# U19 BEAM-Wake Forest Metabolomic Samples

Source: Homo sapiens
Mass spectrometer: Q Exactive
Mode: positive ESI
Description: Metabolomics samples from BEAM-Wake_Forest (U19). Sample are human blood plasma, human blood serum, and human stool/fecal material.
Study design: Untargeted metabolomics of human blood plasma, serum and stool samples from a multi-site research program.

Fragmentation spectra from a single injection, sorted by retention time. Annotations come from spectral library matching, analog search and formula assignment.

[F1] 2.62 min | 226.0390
178.0356 43 C6H12NOS2+ (loss of CH4S)
163.9403 12
161.9695 31
143.9594 14
121.0321 14
119.0527 9 C5H11OS+
117.9798 18
114.9564 22
114.0374 100 C5H8NS+
90.9766 15
Best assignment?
Likely formula C7H15NOS3 ([M+H]+, ion C7H16NOS3+). Confidence 0.91.
Possible structures for C7H15NOS3 [M+H]+ (probability): methyl N-(4-methylsulfinylbutyl)carbamodithioate, CSC(=S)NCCCCS(C)=O (33%) | none of these (67%)

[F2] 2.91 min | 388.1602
345.9828 18
279.0032 8
273.9618 6
178.0945 14
177.1643 13 C13H21+
177.0912 100 C11H13O2+
141.0187 7 C6H5O4+
133.0651 11 C9H9O+
132.0035 6
121.1014 7 C9H13+
Annotation?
Likely formula C17H22O9 ([M+NH4]+, ion C17H26NO9+). Confidence 0.97.
Possible structures for C17H22O9 [M+NH4]+ (probability): 5-(4'-hydroxyphenyl)-valeric acid-O-glucuronide, O=C(CCCCc1ccc(O)cc1)OC1OC(C(=O)O)C(O)C(O)C1O (21%) | 4-Hydroxy-5-(phenyl)-valeric acid-O-glucuronide, O=C(CCC(O)Cc1ccccc1)OC1OC(C(=O)O)C(O)C(O)C1O (4%) | none of these (75%)

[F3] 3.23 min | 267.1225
267.1226 77 C14H19O5+ (precursor)
249.1121 29 C14H17O4+ (loss of H2O)
231.1016 48 C14H15O3+ (loss of 2 H2O)
221.1171 38 C13H17O3+ (loss of CH2O2)
207.1018 79 C12H15O3+ (loss of C2H4O2)
203.1071 100 C13H15O2+ (loss of CH2O2 + H2O)
189.0912 36 C12H13O2+ (loss of C2H6O3)
165.0549 54 C9H9O3+
149.0963 86 C10H13O+
101.0234 36 C4H5O3+
Which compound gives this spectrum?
Tentative composition C14H19O5+. Confidence 0.79.

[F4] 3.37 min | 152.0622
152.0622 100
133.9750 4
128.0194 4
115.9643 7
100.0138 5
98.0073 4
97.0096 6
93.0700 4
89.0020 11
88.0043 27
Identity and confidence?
Not annotated.

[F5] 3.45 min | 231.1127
231.1127 100 C13H15N2O2+ (precursor)
214.1059 13
213.1024 94 C13H13N2O+ (loss of H2O)
187.1235 5 C12H15N2+ (loss of CO2)
186.1154 4
185.1075 15 C12H13N2+ (loss of CH2O2)
171.0917 3
128.9509 3
97.0647 4
Which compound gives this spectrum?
Likely formula C13H14N2O2 ([M+H]+, ion C13H15N2O2+). Confidence 0.77.

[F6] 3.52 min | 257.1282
257.1284 100 C15H17N2O2+ (precursor)
235.8704 10
225.8861 8
212.1319 3
211.1232 22 C14H15N2+ (loss of CH2O2)
207.8759 18
168.0889 19
167.0856 75 C13H11+ (loss of C2H6N2O2)
Which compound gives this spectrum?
The ion is C15H17N2O2+. Confidence 0.94.

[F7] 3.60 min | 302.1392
302.1385 39 C17H20NO4+ (precursor)
202.0584 14
201.0550 100 C12H9O3+
173.0600 3
171.0441 5 C11H7O2+
143.0493 4 C10H7O+
135.0443 9 C8H7O2+
115.0543 3
85.0285 3
Best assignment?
The ion is C17H20NO4+. Confidence 1.00.

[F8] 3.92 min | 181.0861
181.0861 100 C10H13O3+ (precursor)
163.0753 24 C10H11O2+ (loss of H2O)
153.0547 17 C8H9O3+ (loss of C2H4)
139.0393 19 C7H7O3+ (loss of C3H6)
135.0808 4 C9H11O+ (loss of CH2O2)
135.0443 4 C8H7O2+ (loss of C2H6O)
121.0286 4 C7H5O2+ (loss of C3H8O)
113.9639 4
79.0544 3 C6H7+
71.0494 7 C4H7O+
Annotation?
Likely formula C10H12O3 ([M+H]+, ion C10H13O3+). Confidence 0.80.
Possible structures for C10H12O3 [M+H]+ (probability): 1-(2,4-Dihydroxyphenyl)-1-butanone, CCCC(=O)c1ccc(O)cc1O (7%) | 4-hydroxy-6-[(E)-pent-1-enyl]pyran-2-one, CCCC=Cc1cc(O)cc(=O)o1 (5%) | none of these (88%)

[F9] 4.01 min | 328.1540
328.1541 19 C19H22NO4+ (precursor)
228.0735 17
227.0702 100 C14H11O3+
199.0758 19 C13H11O2+
197.0602 20 C13H9O2+
169.0648 55 C12H9O+
141.0701 18 C11H9+
128.0708 22 C6H10NO2+
85.0285 62 C4H5O2+
84.0808 26 C5H10N+
What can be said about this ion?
Likely formula C19H21NO4 ([M+H]+, ion C19H22NO4+). Confidence 0.96.

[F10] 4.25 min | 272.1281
272.1281 78 C16H18NO3+ (precursor)
202.0584 14
201.0551 100 C12H9O3+ (loss of C4H9N)
173.0600 5 C11H9O2+ (loss of C5H9NO)
171.0441 5 C11H7O2+
143.0494 6 C10H7O+
135.0443 32 C8H7O2+
115.0543 4 C9H7+
98.0601 8 C5H8NO+
Which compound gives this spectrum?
Putatively Piperyline (C16H17NO3, [M+H]+): O=C(C=CC=Cc1ccc2c(c1)OCO2)N1CCCC1. Compound class: Organoheterocyclic compounds / Benzodioxoles.

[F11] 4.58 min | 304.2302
288.2074 31
287.2039 100 C16H31O2S+ (loss of NH3)
209.1901 37 C14H25O+ (loss of C2H9NOS)
191.1797 47 C14H23+
135.1172 27 C10H15+
121.1015 24 C9H13+
109.1013 22 C8H13+
90.9767 22
69.0702 26 C5H9+
61.0111 35 C2H5S+
What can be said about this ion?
The ion is C16H34NO2S+. Confidence 0.92.

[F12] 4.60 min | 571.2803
287.1470 19
286.1437 100 C17H20NO3+
202.0584 8
201.0550 61 C12H9O3+
135.0443 8 C8H7O2+
112.0758 4
Identity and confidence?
The ion is C34H39N2O6+. Class: Benzodioxoles. Confidence 1.00.

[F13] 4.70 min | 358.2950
358.2953 42 C20H40NO4+ (precursor)
299.2214 9 C17H31O4+ (loss of C3H9N)
197.1904 4 C13H25O+
86.0318 3
85.0285 100 C4H5O2+
81.0700 3
60.0812 9 C3H10N+
57.0703 3
Which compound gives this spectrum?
CAR 13:0, C20H39NO4, [M+H]+; acylcarnitine by its class-specific fragments.

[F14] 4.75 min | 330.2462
313.2195 53 C18H33O2S+ (loss of NH3)
217.1951 38 C16H25+
193.1955 100 C14H25+
109.1013 33 C8H13+
97.1012 29 C7H13+
95.0855 53 C7H11+
83.0856 24 C6H11+
81.0700 59 C6H9+
69.0702 28 C5H9+
67.0545 23 C5H7+
Best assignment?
Level 4: C18H36NO2S+.

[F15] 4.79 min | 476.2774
336.2618 30
335.2581 100 C21H35O3+
121.1014 13 C9H13+
109.1012 11 C8H13+
107.0856 12 C8H11+
95.0856 26 C7H11+
93.0700 14 C7H9+
81.0700 25 C6H9+
67.0546 19 C5H7+
62.0605 66 C2H8NO+
Which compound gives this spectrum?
[M+H]+ of LPE 18:3, C23H42NO7P (rule-based lipid annotation). The chain is known only by its carbons and double bonds.

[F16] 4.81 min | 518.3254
518.3253 4 C26H49NO7P+ (precursor)
185.0770 5
184.0736 100 C5H15NO4P+
125.0000 7 C2H6O4P+
105.1104 5
104.1070 93 C5H14NO+
86.0965 24 C5H12N+
60.0812 6 C3H10N+
Which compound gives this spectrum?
[M+H]+ of LPC 18:3, C26H48NO7P (rule-based lipid annotation).

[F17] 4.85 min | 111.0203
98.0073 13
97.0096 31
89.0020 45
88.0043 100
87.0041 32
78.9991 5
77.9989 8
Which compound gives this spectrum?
Unknown.

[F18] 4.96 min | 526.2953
386.2770 32
385.2736 100 C25H37O3+
131.0858 21 C10H11+
119.0857 23 C9H11+
105.0699 25 C8H9+
93.0699 37 C7H9+
91.0542 35 C7H7+
81.0700 28 C6H9+
79.0544 37 C6H7+
67.0546 39 C5H7+
What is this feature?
The ion is C27H45NO7P+. Confidence 1.00.

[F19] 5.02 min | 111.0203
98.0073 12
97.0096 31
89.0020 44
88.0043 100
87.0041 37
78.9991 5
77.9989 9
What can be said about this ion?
No confident match or formula.

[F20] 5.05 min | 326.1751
326.1750 60 C20H24NO3+ (precursor)
227.1063 9 C15H15O2+ (loss of C5H9NO)
166.1182 9
165.1149 64 C10H15NO+•
161.0597 30 C10H9O2+
131.0494 52 C9H7O+
98.9842 27
98.0601 100 C5H8NO+
72.0811 11 C4H10N+
70.0655 7 C4H8N+
Identity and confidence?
The ion is C20H24NO3+. Class: Benzodioxoles. Confidence 1.00.
